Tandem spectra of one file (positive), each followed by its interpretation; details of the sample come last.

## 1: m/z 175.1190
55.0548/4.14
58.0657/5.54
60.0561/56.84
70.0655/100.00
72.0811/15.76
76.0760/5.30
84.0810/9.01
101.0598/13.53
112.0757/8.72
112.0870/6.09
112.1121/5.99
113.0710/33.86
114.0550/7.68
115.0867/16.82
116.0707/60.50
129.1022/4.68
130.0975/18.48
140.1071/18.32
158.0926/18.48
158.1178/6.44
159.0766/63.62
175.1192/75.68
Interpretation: Ion formula C6H15N4O2+; adduct and structure open. Elutes at 0.3 min.
Assigned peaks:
- 55.0548 C4H7+
- 58.0657 C3H8N+
- 70.0655 C4H8N+
- 72.0811 C4H10N+
- 76.0760 C3H10NO+ (loss of C3H5N3O)
- 84.0810 C5H10N+ (loss of CH5N3O2)
- 112.0870 C5H10N3+ (loss of CH5NO2)
- 113.0710 C5H9N2O+ (loss of CH6N2O)
- 114.0550 C5H8NO2+ (loss of CH7N3)
- 115.0867 C5H11N2O+ (loss of CH4N2O)
- 116.0707 C5H10NO2+ (loss of CH5N3)
- 130.0975 C5H12N3O+ (loss of CH3NO)
- 158.0926 C6H12N3O2+ (loss of NH3)
- 175.1192 precursor

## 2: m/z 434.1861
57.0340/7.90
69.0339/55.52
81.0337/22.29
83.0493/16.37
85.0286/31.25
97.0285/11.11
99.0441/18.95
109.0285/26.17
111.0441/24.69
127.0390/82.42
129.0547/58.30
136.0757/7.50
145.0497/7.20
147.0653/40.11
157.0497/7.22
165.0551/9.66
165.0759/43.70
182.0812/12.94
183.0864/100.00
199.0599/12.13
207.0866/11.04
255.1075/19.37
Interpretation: Ion C15H32NO13+, likely [M+NH4]+ of C15H28O13; structure open. Elutes at 0.4 min.
Assigned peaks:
- 57.0340 C3H5O+
- 69.0339 C4H5O+
- 81.0337 C5H5O+
- 83.0493 C5H7O+
- 85.0286 C4H5O2+
- 97.0285 C5H5O2+
- 99.0441 C5H7O2+
- 109.0285 C6H5O2+
- 111.0441 C6H7O2+
- 127.0390 C6H7O3+
- 129.0547 C6H9O3+
- 145.0497 C6H9O4+
- 147.0653 C6H11O4+
- 157.0497 C7H9O4+
- 165.0551 C9H9O3+
- 165.0759 C6H13O5+
- 182.0812 C9H12NO3+
- 183.0864 C6H15O6+
- 199.0599 C9H11O5+
- 207.0866 C8H15O6+
- 255.1075 C9H19O8+

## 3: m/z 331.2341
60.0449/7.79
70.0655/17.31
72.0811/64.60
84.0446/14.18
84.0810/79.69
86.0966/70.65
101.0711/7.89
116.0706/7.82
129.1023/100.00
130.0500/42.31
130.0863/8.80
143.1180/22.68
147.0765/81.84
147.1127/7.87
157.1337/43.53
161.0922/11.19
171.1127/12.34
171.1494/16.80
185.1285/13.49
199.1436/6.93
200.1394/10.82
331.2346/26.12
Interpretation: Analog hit: Lysyl-Isoleucine | CCC(C)C(NC(=O)C(N)CCCCN)C(=O)O | [M+H]+ | delta +71.0371 | +C3H5NO. That gives C15H30N4O4 ([M+H]+). The link is tentative. Elutes at 0.4 min.
Assigned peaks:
- 70.0655 C4H8N+
- 72.0811 C4H10N+
- 84.0446 C4H6NO+
- 84.0810 C5H10N+
- 86.0966 C5H12N+
- 101.0711 C4H9N2O+
- 116.0706 C5H10NO2+
- 129.1023 C6H13N2O+
- 130.0500 C5H8NO3+
- 130.0863 C6H12NO2+
- 143.1180 C7H15N2O+
- 147.0765 C5H11N2O3+
- 147.1127 C6H15N2O2+
- 157.1337 C8H17N2O+
- 171.1127 C8H15N2O2+
- 200.1394 C9H18N3O2+
- 331.2346 precursor

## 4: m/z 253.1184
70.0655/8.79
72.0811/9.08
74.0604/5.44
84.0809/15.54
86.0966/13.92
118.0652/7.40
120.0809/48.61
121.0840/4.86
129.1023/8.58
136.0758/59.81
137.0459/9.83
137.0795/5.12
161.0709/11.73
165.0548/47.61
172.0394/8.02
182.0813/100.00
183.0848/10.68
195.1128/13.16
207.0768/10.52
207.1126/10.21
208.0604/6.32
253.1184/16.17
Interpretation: Ion C12H17N2O4+, likely [M+H]+ of C12H16N2O4; structure open. Elutes at 0.5 min.
Assigned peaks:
- 70.0655 C4H8N+
- 72.0811 C4H10N+
- 74.0604 C3H8NO+
- 84.0809 C5H10N+
- 86.0966 C5H12N+
- 118.0652 C8H8N+
- 120.0809 C8H10N+
- 129.1023 C6H13N2O+
- 136.0758 C8H10NO+
- 161.0709 C9H9N2O+ (loss of C3H8O3)
- 165.0548 C9H9O3+ (loss of C3H8N2O)
- 172.0394 C10H6NO2+ (loss of C2H11NO2)
- 182.0813 C9H12NO3+ (loss of C3H5NO)
- 195.1128 C10H15N2O2+ (loss of C2H2O2)
- 207.0768 C10H11N2O3+ (loss of C2H6O)
- 207.1126 C11H15N2O2+ (loss of CH2O2)
- 208.0604 C10H10NO4+ (loss of C2H7N)
- 253.1184 precursor
Ranked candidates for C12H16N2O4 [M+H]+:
- 0.30 CC(N)C(=O)NC(Cc1ccc(O)cc1)C(=O)O
- 0.09 H-Beta-Ala-Tyr-OH, NCCC(=O)NC(Cc1ccc(O)cc1)C(=O)O
- 0.06 CNCC(=O)NC(Cc1ccc(O)cc1)C(=O)O
- 0.55 none of these

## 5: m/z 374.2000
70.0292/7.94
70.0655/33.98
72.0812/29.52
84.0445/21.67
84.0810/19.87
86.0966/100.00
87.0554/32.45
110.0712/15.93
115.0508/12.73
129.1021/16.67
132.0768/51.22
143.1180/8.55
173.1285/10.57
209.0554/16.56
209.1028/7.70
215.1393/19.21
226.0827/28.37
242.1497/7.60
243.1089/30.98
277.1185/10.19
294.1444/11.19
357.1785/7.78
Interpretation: Ion C15H28N5O6+, likely [M+H]+ of C15H27N5O6; structure open. Class: Polypeptides. Elutes at 0.7 min.
Assigned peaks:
- 70.0292 C3H4NO+
- 70.0655 C4H8N+
- 72.0812 C4H10N+
- 84.0445 C4H6NO+
- 84.0810 C5H10N+
- 86.0966 C5H12N+
- 87.0554 C3H7N2O+
- 110.0712 C5H8N3+
- 115.0508 C4H7N2O2+
- 129.1021 C6H13N2O+
- 132.0768 C4H10N3O2+
- 143.1180 C7H15N2O+
- 173.1285 C8H17N2O2+
- 215.1393 C10H19N2O3+
- 226.0827 C9H12N3O4+
- 242.1497 C11H20N3O3+
- 243.1089 C9H15N4O4+
- 277.1185 C14H17N2O4+ (loss of CH11N3O2)
- 294.1444 C14H20N3O4+ (loss of CH8N2O2)
- 357.1785 C15H25N4O6+ (loss of NH3)
Ranked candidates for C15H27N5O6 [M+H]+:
- 0.09 Asn-Gln-Ile, CCC(C)C(NC(=O)C(CCC(N)=O)NC(=O)C(N)CC(N)=O)C(=O)O
- 0.07 Asn-Gln-Leu, CC(C)CC(NC(=O)C(CCC(N)=O)NC(=O)C(N)CC(N)=O)C(=O)O
- 0.84 none of these

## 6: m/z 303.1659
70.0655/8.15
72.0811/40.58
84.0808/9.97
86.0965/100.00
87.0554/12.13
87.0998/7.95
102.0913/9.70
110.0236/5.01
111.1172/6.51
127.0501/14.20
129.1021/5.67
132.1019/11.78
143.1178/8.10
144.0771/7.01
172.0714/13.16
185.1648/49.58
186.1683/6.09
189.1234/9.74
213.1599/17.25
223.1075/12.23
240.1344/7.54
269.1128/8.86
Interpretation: Ion C12H23N4O5+, likely [M+H]+ of C12H22N4O5; structure open. Elutes at 0.8 min.
Assigned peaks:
- 70.0655 C4H8N+
- 72.0811 C4H10N+
- 84.0808 C5H10N+
- 86.0965 C5H12N+
- 87.0554 C3H7N2O+
- 102.0913 C5H12NO+
- 110.0236 C5H4NO2+
- 111.1172 C8H15+
- 127.0501 C5H7N2O2+
- 129.1021 C6H13N2O+
- 132.1019 C6H14NO2+
- 143.1178 C7H15N2O+
- 144.0771 C5H10N3O2+
- 172.0714 C6H10N3O3+
- 185.1648 C10H21N2O+
- 189.1234 C8H17N2O3+
- 213.1599 C11H21N2O2+ (loss of CH2N2O3)
- 223.1075 C11H15N2O3+ (loss of CH8N2O2)
- 240.1344 C11H18N3O3+ (loss of CH5NO2)
Ranked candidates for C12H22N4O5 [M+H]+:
- 0.11 Asn-Gly-Ile, CCC(C)C(NC(=O)CNC(=O)C(N)CC(N)=O)C(=O)O
- 0.06 Asn-Gly-Leu, CC(C)CC(NC(=O)CNC(=O)C(N)CC(N)=O)C(=O)O
- 0.83 none of these

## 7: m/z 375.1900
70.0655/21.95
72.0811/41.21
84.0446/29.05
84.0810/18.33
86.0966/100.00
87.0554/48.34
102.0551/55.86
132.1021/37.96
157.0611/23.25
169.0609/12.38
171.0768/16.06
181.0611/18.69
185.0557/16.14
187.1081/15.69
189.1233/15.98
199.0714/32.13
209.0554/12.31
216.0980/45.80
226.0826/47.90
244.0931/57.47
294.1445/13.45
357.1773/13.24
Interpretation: Ion C15H27N4O7+, likely [M+H]+ of C15H26N4O7; structure open. Elutes at 0.9 min.
Assigned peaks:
- 70.0655 C4H8N+
- 72.0811 C4H10N+
- 84.0446 C4H6NO+
- 84.0810 C5H10N+
- 86.0966 C5H12N+
- 87.0554 C3H7N2O+
- 102.0551 C4H8NO2+
- 132.1021 C6H14NO2+
- 157.0611 C6H9N2O3+
- 169.0609 C7H9N2O3+
- 171.0768 C7H11N2O3+
- 181.0611 C8H9N2O3+
- 185.0557 C7H9N2O4+
- 187.1081 C8H15N2O3+
- 189.1233 C8H17N2O3+
- 199.0714 C8H11N2O4+
- 216.0980 C8H14N3O4+
- 226.0826 C9H12N3O4+
- 244.0931 C9H14N3O5+
- 294.1445 C14H20N3O4+ (loss of CH7NO3)
- 357.1773 C15H25N4O6+ (loss of H2O)
Ranked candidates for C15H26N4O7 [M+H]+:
- 0.09 Asn-Glu-Ile, CCC(C)C(NC(=O)C(CCC(=O)O)NC(=O)C(N)CC(N)=O)C(=O)O
- 0.06 Asn-Glu-Leu, CC(C)CC(NC(=O)C(CCC(=O)O)NC(=O)C(N)CC(N)=O)C(=O)O
- 0.85 none of these

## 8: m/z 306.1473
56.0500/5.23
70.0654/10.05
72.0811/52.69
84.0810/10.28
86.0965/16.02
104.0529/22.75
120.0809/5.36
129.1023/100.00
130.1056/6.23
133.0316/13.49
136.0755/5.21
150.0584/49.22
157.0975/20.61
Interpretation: Ion C12H24N3O4S+, likely [M+H]+ of C12H23N3O4S; structure open. Elutes at 1.0 min.
Assigned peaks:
- 56.0500 C3H6N+
- 70.0654 C4H8N+
- 72.0811 C4H10N+
- 84.0810 C5H10N+
- 86.0965 C5H12N+
- 104.0529 C4H10NS+
- 120.0809 C8H10N+
- 129.1023 C6H13N2O+
- 133.0316 C5H9O2S+
- 136.0755 C8H10NO+
- 150.0584 C5H12NO2S+
- 157.0975 C7H13N2O2+
Ranked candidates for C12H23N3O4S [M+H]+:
- 0.23 Val-Gly-Met, CSCCC(NC(=O)CNC(=O)C(N)C(C)C)C(=O)O
- 0.10 Gly-Val-Met, CSCCC(NC(=O)C(NC(=O)CN)C(C)C)C(=O)O
- 0.67 none of these

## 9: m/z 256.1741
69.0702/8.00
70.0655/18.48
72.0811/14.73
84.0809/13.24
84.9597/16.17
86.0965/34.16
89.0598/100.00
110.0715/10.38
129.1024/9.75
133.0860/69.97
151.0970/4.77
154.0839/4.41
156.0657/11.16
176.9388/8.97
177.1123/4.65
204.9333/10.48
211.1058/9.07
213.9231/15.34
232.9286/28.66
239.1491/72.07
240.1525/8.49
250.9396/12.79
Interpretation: Ion formula C10H26NO6+; adduct and structure open. Class: Organooxygen compounds. Elutes at 1.1 min.
Assigned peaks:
- 69.0702 C5H9+
- 89.0598 C4H9O2+
- 133.0860 C6H13O3+
- 151.0970 C6H15O4+
- 177.1123 C8H17O4+ (loss of C2H9NO2)
- 239.1491 C10H23O6+ (loss of NH3)

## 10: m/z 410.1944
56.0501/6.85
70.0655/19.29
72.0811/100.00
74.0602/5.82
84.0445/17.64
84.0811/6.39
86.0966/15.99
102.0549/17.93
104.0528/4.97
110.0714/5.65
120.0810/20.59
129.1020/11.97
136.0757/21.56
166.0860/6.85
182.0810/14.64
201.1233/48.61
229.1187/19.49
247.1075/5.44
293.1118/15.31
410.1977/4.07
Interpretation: Ion C19H28N3O7+, likely [M+H]+ of C19H27N3O7; structure open. Class: Polypeptides. Elutes at 1.4 min.
Assigned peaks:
- 56.0501 C3H6N+
- 70.0655 C4H8N+
- 72.0811 C4H10N+
- 74.0602 C3H8NO+
- 84.0445 C4H6NO+
- 84.0811 C5H10N+
- 86.0966 C5H12N+
- 102.0549 C4H8NO2+
- 110.0714 C5H8N3+
- 120.0810 C8H10N+
- 129.1020 C6H13N2O+
- 136.0757 C8H10NO+
- 166.0860 C9H12NO2+
- 182.0810 C9H12NO3+
- 201.1233 C9H17N2O3+
- 229.1187 C10H17N2O4+
- 247.1075 C13H15N2O3+
- 293.1118 C14H17N2O5+
Ranked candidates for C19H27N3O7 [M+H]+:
- 0.48 Val-Glu-Tyr, CC(C)C(N)C(=O)NC(CCC(=O)O)C(=O)NC(Cc1ccc(O)cc1)C(=O)O
- 0.08 Glu-Val-Tyr, CC(C)C(NC(=O)C(N)CCC(=O)O)C(=O)NC(Cc1ccc(O)cc1)C(=O)O
- 0.44 none of these

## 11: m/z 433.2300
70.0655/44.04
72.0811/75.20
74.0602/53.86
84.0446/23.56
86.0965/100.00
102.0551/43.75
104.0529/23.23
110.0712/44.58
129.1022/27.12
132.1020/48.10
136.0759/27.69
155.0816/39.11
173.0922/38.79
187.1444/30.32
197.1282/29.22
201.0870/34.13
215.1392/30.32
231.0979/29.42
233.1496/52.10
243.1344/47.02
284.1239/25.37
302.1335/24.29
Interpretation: Ion C18H33N4O8+, likely [M+H]+ of C18H32N4O8; structure open. Elutes at 1.5 min.
Assigned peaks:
- 70.0655 C4H8N+
- 72.0811 C4H10N+
- 74.0602 C3H8NO+
- 84.0446 C4H6NO+
- 86.0965 C5H12N+
- 102.0551 C4H8NO2+
- 110.0712 C5H8N3+
- 129.1022 C6H13N2O+
- 132.1020 C6H14NO2+
- 136.0759 C8H10NO+
- 155.0816 C7H11N2O2+
- 173.0922 C7H13N2O3+
- 187.1444 C9H19N2O2+
- 197.1282 C10H17N2O2+
- 201.0870 C8H13N2O4+
- 215.1392 C10H19N2O3+
- 231.0979 C9H15N2O5+
- 233.1496 C10H21N2O4+
- 243.1344 C11H19N2O4+
- 284.1239 C12H18N3O5+
- 302.1335 C12H20N3O6+

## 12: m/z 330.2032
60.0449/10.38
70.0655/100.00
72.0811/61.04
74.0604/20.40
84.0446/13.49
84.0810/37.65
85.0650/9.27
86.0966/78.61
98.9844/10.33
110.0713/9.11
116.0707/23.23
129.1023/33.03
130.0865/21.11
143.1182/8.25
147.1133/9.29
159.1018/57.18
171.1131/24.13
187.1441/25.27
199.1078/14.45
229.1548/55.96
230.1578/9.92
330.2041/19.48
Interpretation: Ion C15H28N3O5+, likely [M+H]+ of C15H27N3O5; structure open. Elutes at 1.5 min.
Assigned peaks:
- 60.0449 C2H6NO+
- 70.0655 C4H8N+
- 72.0811 C4H10N+
- 74.0604 C3H8NO+
- 84.0446 C4H6NO+
- 84.0810 C5H10N+
- 85.0650 C5H9O+
- 86.0966 C5H12N+
- 110.0713 C5H8N3+
- 116.0707 C5H10NO2+
- 129.1023 C6H13N2O+
- 130.0865 C6H12NO2+
- 143.1182 C7H15N2O+
- 147.1133 C6H15N2O2+
- 159.1018 C8H15O3+
- 171.1131 C8H15N2O2+
- 187.1441 C9H19N2O2+
- 199.1078 C9H15N2O3+
- 229.1548 C11H21N2O3+
- 330.2041 precursor
Ranked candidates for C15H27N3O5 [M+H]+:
- 0.09 Thr-Pro-Ile, CCC(C)C(NC(=O)C1CCCN1C(=O)C(N)C(C)O)C(=O)O
- 0.03 Thr-Ile-Pro, CCC(C)C(NC(=O)C(N)C(C)O)C(=O)N1CCCC1C(=O)O
- 0.88 none of these

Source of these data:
Sample origin: Rattus norvegicus
Instrument: Q Exactive
Preparation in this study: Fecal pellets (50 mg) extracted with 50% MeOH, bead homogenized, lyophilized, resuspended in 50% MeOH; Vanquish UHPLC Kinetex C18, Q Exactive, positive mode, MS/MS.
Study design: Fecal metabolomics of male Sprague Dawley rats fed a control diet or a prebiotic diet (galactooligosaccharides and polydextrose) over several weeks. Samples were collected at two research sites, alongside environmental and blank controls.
Material: feces
Study: ONR RatStudy
Keywords: Sleep Deprivation
Accession: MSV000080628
